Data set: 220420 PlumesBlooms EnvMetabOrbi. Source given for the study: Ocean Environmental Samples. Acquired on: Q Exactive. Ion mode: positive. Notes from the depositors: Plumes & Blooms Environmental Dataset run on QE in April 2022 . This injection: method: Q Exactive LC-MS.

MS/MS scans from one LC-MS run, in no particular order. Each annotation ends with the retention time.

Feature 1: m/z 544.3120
Strong at m/z 83.049 [C5H7O+] 85.029 [C4H5O2+] 115.039 [C5H7O3+] 175.112 [C12H15O+] 221.117 [C13H17O3+] 233.102 [C10H17O6+] 395.243 [C22H35O6+ loss of C5H11NO4] 509.275 [C27H41O9+ loss of H2O + NH3].
Weak at m/z 81.070 [C6H9+] 87.044 [C4H7O2+] 93.070 [C7H9+] 95.049 [C6H7O+] 95.086 [C7H11+] 101.060 [C5H9O2+] 105.070 [C8H9+] 107.086 [C8H11+] 109.101 [C8H13+] 119.086 [C9H11+] 125.060 [C7H9O2+] 133.101 [C10H13+] 135.080 [C9H11O+] 139.016 157.101 [C12H13+] 161.096 [C11H13O+] 203.107 [C13H15O2+] 259.169 [C17H23O2+] 333.120 495.260 [C26H39O9+ loss of CH7NO].
Call: Ion C27H46NO10+, likely [M+NH4]+ of C27H42O10; structure open. Confidence 0.99. Retention time: 580 s.

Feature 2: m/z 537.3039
Strong at m/z 519.293 [C27H44NaO8+ loss of H2O] 537.304 [precursor].
Weak at m/z 303.193 [C17H28NaO3+] 309.131 [C14H22NaO6+] 321.203 [C17H30NaO4+] 385.272 [C23H38NaO3+ loss of C4H8O6] 393.188 [C19H30NaO7+ loss of C8H16O2] 429.262 [C24H38NaO5+ loss of C3H8O4] 447.273 [C24H40NaO6+ loss of C3H6O3].
Call: Ion C27H46NaO9+, likely [M+Na]+ of C27H46O9; structure open. Confidence 0.98. Retention time: 570 s.

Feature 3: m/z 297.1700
Strong at m/z 101.060 [C5H9O2+ loss of C11H16O3] 129.055 [C6H9O3+ loss of C10H16O2] 205.123 [C13H17O2+ loss of C3H8O3] 233.117 [C14H17O3+ loss of C2H8O2].
Weak at m/z 137.096 [C9H13O+ loss of C7H12O4] 163.076 [C10H11O2+ loss of C6H14O3] 237.148 [C14H21O3+ loss of C2H4O2] 265.144 [C15H21O4+ loss of CH4O].
Call: Ion C16H25O5+, likely [M+H]+ of C16H24O5; structure open. Confidence 0.92. Retention time: 582 s.

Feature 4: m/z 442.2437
Strong at m/z 93.070 [C7H9+] 95.086 [C7H11+] 107.086 [C8H11+] 119.086 [C9H11+] 133.101 [C10H13+] 159.080 [C11H11O+] 187.076 [C12H11O2+] 187.112 [C13H15O+] 205.086 [C12H13O3+] 219.102 [C13H15O3+] 255.138 265.107 [C14H17O5+ loss of C8H19NO3] 273.149 287.164 297.148 [C19H21O3+ loss of C3H15NO5] 301.143 315.159 [C19H23O4+ loss of C3H13NO4] 329.175 [C20H25O4+ loss of C2H11NO4] 333.170 [C19H25O5+ loss of C3H11NO3] 343.154 [C20H23O5+ loss of C2H13NO3] 347.186 [C20H27O5+ loss of C2H9NO3] 357.169 [C21H25O5+ loss of CH11NO3] 361.165 [C20H25O6+ loss of C2H11NO2] 375.180 [C21H27O6+ loss of CH9NO2] 389.195 393.193 407.209 425.225.
Call: Ion C22H36NO8+, likely [M+NH4]+ of C22H32O8; structure open. Confidence 0.93. Retention time: 509 s.

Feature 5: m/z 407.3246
Strong at m/z 236.162 [C12H23NNaO2+ loss of C10H21NO] 407.325 [precursor].
Weak at m/z 81.070 [C6H9+] 93.070 [C7H9+] 95.011 [C3H4NaO2+] 95.049 [C6H7O+] 95.086 [C7H11+] 99.080 [C6H11O+] 105.070 [C8H9+] 107.086 [C8H11+] 109.065 [C7H9O+] 109.101 [C8H13+] 121.065 [C8H9O+] 121.101 [C9H13+] 126.091 [C7H12NO+] 131.086 [C10H11+] 133.101 [C10H13+] 135.081 [C9H11O+] 135.117 [C10H15+] 145.101 [C11H13+] 159.117 [C12H15+] 161.097 [C11H13O+] 173.096 [C12H13O+] 315.160 329.175 335.305 [C19H40N2NaO+ loss of C3H4O2] 389.195 389.238.
Call: Ion C22H44N2NaO3+, likely [M+Na]+ of C22H44N2O3; structure open. Another ion of the same compound would help confirm this. Confidence 0.90. Retention time: 541 s.

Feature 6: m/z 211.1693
Strong at m/z 81.070 [C6H9+ loss of C7H14O2] 83.086 [C6H11+ loss of C7H12O2] 93.070 [C7H9+ loss of C6H14O2] 95.086 [C7H11+ loss of C6H12O2] 97.101 [C7H13+ loss of C6H10O2] 109.101 [C8H13+ loss of C5H10O2] 119.086 133.101 [C10H13+ loss of C3H10O2] 175.148 [C13H19+ loss of 2 H2O] 193.159 [C13H21O+ loss of H2O].
Weak at m/z 79.054 [C6H7+ loss of C7H16O2] 85.029 [C4H5O2+ loss of C9H18] 91.054 [C7H7+ loss of C6H16O2] 97.065 [C6H9O+ loss of C7H14O] 105.070 [C8H9+ loss of C5H14O2] 107.085 [C8H11+ loss of C5H12O2] 111.081 [C7H11O+ loss of C6H12O] 121.101 [C9H13+ loss of C4H10O2] 123.081 [C8H11O+ loss of C5H12O] 137.096 [C9H13O+ loss of C4H10O] 147.117 [C11H15+ loss of C2H8O2] 149.133 [C11H17+ loss of C2H6O2] 151.112 [C10H15O+ loss of C3H8O] 151.149 [C11H19+ loss of C2H4O2] 153.091 [C9H13O2+ loss of C4H10] 168.158 169.123 [C10H17O2+ loss of C3H6] 211.169 [precursor].
Call: Composition C13H23O2+; not identified further. Confidence 1.00. Retention time: 554 s.

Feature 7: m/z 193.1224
Strong at m/z 105.070 [C8H9+ loss of C4H8O2] 119.049 [C8H7O+ loss of C4H10O] 133.065 [C9H9O+ loss of C3H8O] 161.096 [C11H13O+ loss of CH4O] 193.122 [precursor].
Weak at m/z 91.054 [C7H7+ loss of C5H10O2] 107.049 [C7H7O+ loss of C5H10O] 119.086 [C9H11+ loss of C3H6O2] 123.080 [C8H11O+ loss of C4H6O] 135.080 [C9H11O+ loss of C3H6O] 147.081 [C10H11O+ loss of C2H6O] 165.091 [C10H13O2+ loss of C2H4].
Call: Composition C12H17O2+; not identified further. Confidence 1.00. Retention time: 574 s.

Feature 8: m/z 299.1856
Strong at m/z 207.138 [C13H19O2+ loss of C3H8O3] 249.149 [C15H21O3+ loss of CH6O2] 281.175 [C16H25O4+ loss of H2O].
Weak at m/z 165.091 [C10H13O2+ loss of C6H14O3].
Call: Composition C16H27O5+; not identified further. Confidence 1.00. Retention time: 568 s.

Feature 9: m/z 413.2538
Strong at m/z 85.029 [C4H5O2+] 175.112 [C12H15O+] 221.117 [C13H17O3+ loss of C9H20O4] 395.243 [C22H35O6+ loss of H2O].
Weak at m/z 83.049 [C5H7O+] 161.096 [C11H13O+] 163.112 [C11H15O+] 179.107 [C11H15O2+] 203.107 [C13H15O2+] 219.086 [C9H15O6+ loss of C13H22O] 277.180 [C17H25O3+ loss of C5H12O4].
Call: Ion formula probably C22H37O7+. Confidence 0.80. Retention time: 516 s.

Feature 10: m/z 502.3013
Strong at m/z 85.029 [C4H5O2+] 221.118 [C13H17O3+] 467.265 [C25H39O8+ loss of H2O + NH3].
Weak at m/z 83.049 [C5H7O+] 95.049 [C6H7O+] 109.065 [C7H9O+] 133.101 [C10H13+] 161.096 [C11H13O+] 173.081 [C8H13O4+] 175.112 [C12H15O+] 191.092 [C8H15O5+] 203.107 [C13H15O2+] 277.179 [C17H25O3+] 395.243 [C22H35O6+ loss of C3H9NO3] 449.256.
Call: Ion C25H44NO9+, likely [M+NH4]+ of C25H40O9; structure open. Confidence 0.90. Retention time: 529 s.

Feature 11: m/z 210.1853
Strong at m/z 210.185 [precursor].
Weak at m/z 79.055 [C6H7+ loss of C7H17NO] 81.070 [C6H9+ loss of C7H15NO] 83.086 [C6H11+ loss of C7H13NO] 84.081 [C5H10N+ loss of C8H14O] 85.065 [C5H9O+ loss of C8H15N] 91.054 [C7H7+ loss of C6H17NO] 93.070 [C7H9+ loss of C6H15NO] 95.086 [C7H11+ loss of C6H13NO] 97.065 [C6H9O+ loss of C7H15N] 97.101 [C7H13+ loss of C6H11NO] 98.097 [C6H12N+ loss of C7H12O] 105.070 [C8H9+ loss of C5H15NO] 107.086 [C8H11+ loss of C5H13NO] 109.101 [C8H13+ loss of C5H11NO] 111.081 [C7H11O+ loss of C6H13N] 119.086 121.101 [C9H13+ loss of C4H11NO] 133.101 [C10H13+ loss of C3H11NO] 139.123 147.117 [C11H15+ loss of C2H9NO] 163.148 [C12H19+ loss of CH5NO] 167.154 175.148 [C13H19+ loss of H2O + NH3] 181.158 [C12H21O+ loss of CH3N] 182.191 [C12H24N+ loss of CO] 192.175 [C13H22N+ loss of H2O] 193.159 [C13H21O+ loss of NH3].
Call: Composition C13H24NO+; not identified further. Confidence 1.00. Retention time: 539 s.

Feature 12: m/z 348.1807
Strong at m/z 214.123 [C14H16NO+ loss of C5H10O4] 242.118 [C15H16NO2+ loss of C4H10O3] 246.149 [C15H20NO2+ loss of C4H6O3] 274.144 [C16H20NO3+ loss of C3H6O2] 284.128 [C17H18NO3+ loss of C2H8O2] 316.155 [C18H22NO4+ loss of CH4O].
Weak at m/z 91.054 [C7H7+] 113.060 [C6H9O2+] 158.097 [C11H12N+ loss of C8H14O5] 174.092 [C11H12NO+ loss of C8H14O4] 256.264 262.144 [C15H20NO3+ loss of C4H6O2] 313.180 331.191 348.182 [precursor].
Call: Composition C19H26NO5+; not identified further. Confidence 1.00. Retention time: 518 s.

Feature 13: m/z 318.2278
Strong at m/z 167.107 [C10H15O2+ loss of C6H17NO3] 173.133 [C13H17+ loss of C3H15NO5] 191.143 [C13H19O+ loss of C3H13NO4] 223.170 [C14H23O2+ loss of C2H9NO3].
Weak at m/z 81.070 [C6H9+] 93.070 [C7H9+] 95.086 [C7H11+] 97.065 [C6H9O+] 107.086 [C8H11+] 109.101 [C8H13+] 113.060 [C6H9O2+] 131.086 [C10H11+ loss of C6H21NO5] 135.081 [C9H11O+ loss of C7H21NO4] 149.133 [C11H17+ loss of C5H15NO5] 151.075 [C9H11O2+ loss of C7H21NO3] 163.148 [C12H19+ loss of C4H13NO5] 219.138 [C14H19O2+ loss of C2H13NO3] 237.149 [C14H21O3+ loss of C2H11NO2] 251.165 [C15H23O3+ loss of CH9NO2] 269.121 269.175 [C15H25O4+ loss of CH7NO].
Call: Composition C16H32NO5+; not identified further. Confidence 1.00. Retention time: 577 s.

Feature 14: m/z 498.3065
Strong at m/z 93.070 [C7H9+] 95.086 [C7H11+] 107.086 [C8H11+] 109.065 [C7H9O+] 119.085 [C9H11+] 123.081 [C8H11O+] 135.081 [C9H11O+] 367.228 [C24H31O3+ loss of C2H13NO5] 395.222 [C25H31O4+ loss of CH13NO4] 413.231 427.248 [C26H35O5+ loss of H9NO3] 445.259 [C26H37O6+ loss of 2 H2O + NH3] 463.271 481.285.
Weak at m/z 81.070 [C6H9+] 95.049 [C6H7O+] 109.101 [C8H13+] 121.065 [C8H9O+] 121.101 [C9H13+] 133.101 [C10H13+] 145.101 [C11H13+] 147.117 [C11H15+] 149.097 [C10H13O+] 159.117 [C12H15+] 161.096 [C11H13O+] 385.242 399.254 [C25H35O4+ loss of CH9NO4] 403.255.
Call: Ion C26H44NO8+, likely [M+NH4]+ of C26H40O8; structure open. Confidence 0.98. Retention time: 573 s.

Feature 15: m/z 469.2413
Strong at m/z 125.096 [C8H13O+] 469.240 [precursor].
Weak at m/z 81.070 [C6H9+] 83.049 [C5H7O+] 93.070 [C7H9+] 95.049 [C6H7O+] 95.086 [C7H11+] 105.070 [C8H9+] 107.085 [C8H11+] 109.065 [C7H9O+] 109.101 [C8H13+] 119.085 [C9H11+] 121.065 [C8H9O+] 121.102 [C9H13+] 123.080 [C8H11O+] 123.117 [C9H15+] 133.101 [C10H13+] 135.080 [C9H11O+] 145.101 [C11H13+] 147.080 [C10H11O+] 147.117 [C11H15+] 169.101 [C13H13+] 171.117 [C13H15+] 211.094 [C9H16NaO4+] 225.110 [C10H18NaO4+] 267.121 [C12H20NaO5+] 281.136 [C13H22NaO5+ loss of C9H16O4] 382.265.
Call: Ion C22H38NaO9+, likely [M+Na]+ of C22H38O9; structure open. Another ion of the same compound would help confirm this. Confidence 0.93. Retention time: 582 s.

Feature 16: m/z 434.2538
Strong at m/z 97.065 [C6H9O+] 105.070 [C8H9+] 120.057 [C8H8O+•] 121.065 [C8H9O+] 133.065 [C9H9O+] 134.073 [C9H10O+•] 157.086 [C8H13O3+] 161.060 [C10H9O2+] 165.091 [C10H13O2+] 181.086 [C10H13O3+] 193.086 [C11H13O3+] 194.094 [C11H14O3+•] 225.111 226.120 [C12H18O4+•] 282.938 320.998 353.025 356.223 [C22H30NO3+ loss of C2H6O3].
Weak at m/z 91.054 [C7H7+] 95.049 [C6H7O+] 95.086 [C7H11+] 107.049 [C7H7O+] 109.065 [C7H9O+] 119.049 [C8H7O+] 119.086 [C9H11+] 151.075 [C9H11O2+] 356.976 399.215.
Call: Composition C24H36NO6+; not identified further. Confidence 0.98. Retention time: 557 s.

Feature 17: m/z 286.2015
Strong at m/z 195.138 [C12H19O2+ loss of C3H9NO2] 269.175 [C15H25O4+ loss of NH3].
Weak at m/z 109.101 [C8H13+ loss of C7H15NO4] 135.081 [C9H11O+ loss of C6H17NO3] 137.096 [C9H13O+ loss of C6H15NO3] 139.075 [C8H11O2+ loss of C7H17NO2] 149.133 [C11H17+ loss of C4H11NO4] 151.148 [C11H19+ loss of C4H9NO4] 167.143 [C11H19O+ loss of C4H9NO3] 191.143 [C13H19O+ loss of C2H9NO3] 193.159 [C13H21O+ loss of C2H7NO3] 237.149 [C14H21O3+ loss of CH7NO] 255.159 [C14H23O4+ loss of CH5N].
Call: Composition C15H28NO4+; not identified further. Confidence 1.00. Retention time: 585 s.

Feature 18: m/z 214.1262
Strong at m/z 102.001 [C3H4NOS+ loss of C8H16] 214.126 [precursor].
Weak at m/z 95.086 [C7H11+ loss of C4H9NOS] 100.112 [C6H14N+ loss of C5H6OS] 169.170.
Call: Composition C11H20NOS+; not identified further. Confidence 1.00. Retention time: 559 s.

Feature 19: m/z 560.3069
Strong at m/z 209.117 [C12H17O3+] 237.112 [C13H17O4+] 293.175 [C17H25O4+] 525.270 [C27H41O10+ loss of H2O + NH3].
Weak at m/z 83.049 [C5H7O+] 115.039 [C5H7O3+] 153.055 [C8H9O3+] 181.050 [C9H9O4+] 191.107 [C12H15O2+] 219.102 [C13H15O3+] 233.102 [C10H17O6+].
Call: Ion C27H46NO11+, likely [M+NH4]+ of C27H42O11; structure open. Confidence 0.95. Retention time: 565 s.

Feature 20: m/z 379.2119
Strong at m/z 75.044 [C3H7O2+] 81.070 [C6H9+] 93.070 [C7H9+] 95.086 [C7H11+] 105.070 [C8H9+] 107.086 [C8H11+] 109.065 [C7H9O+] 109.101 [C8H13+] 119.086 [C9H11+] 121.101 [C9H13+] 135.081 [C9H11O+] 145.101 [C11H13+] 149.096 [C10H13O+] 157.101 [C12H13+] 159.117 [C12H15+] 187.148 [C14H19+ loss of C7H12O6] 227.106 255.174 [C18H23O+ loss of C3H8O5] 283.169 [C19H23O2+ loss of C2H8O4] 287.164 [C18H23O3+ loss of C3H8O3] 301.180 [C19H25O3+ loss of C2H6O3] 311.164 [C20H23O3+ loss of CH8O3] 315.196 [C20H27O3+ loss of CH2O2 + H2O] 329.175 [C20H25O4+ loss of CH6O2] 329.211 343.191 [C21H27O4+ loss of 2 H2O] 347.186 [C20H27O5+ loss of CH4O] 361.202 [C21H29O5+ loss of H2O].
Call: Composition C21H31O6+; not identified further. Confidence 1.00. Retention time: 500 s.
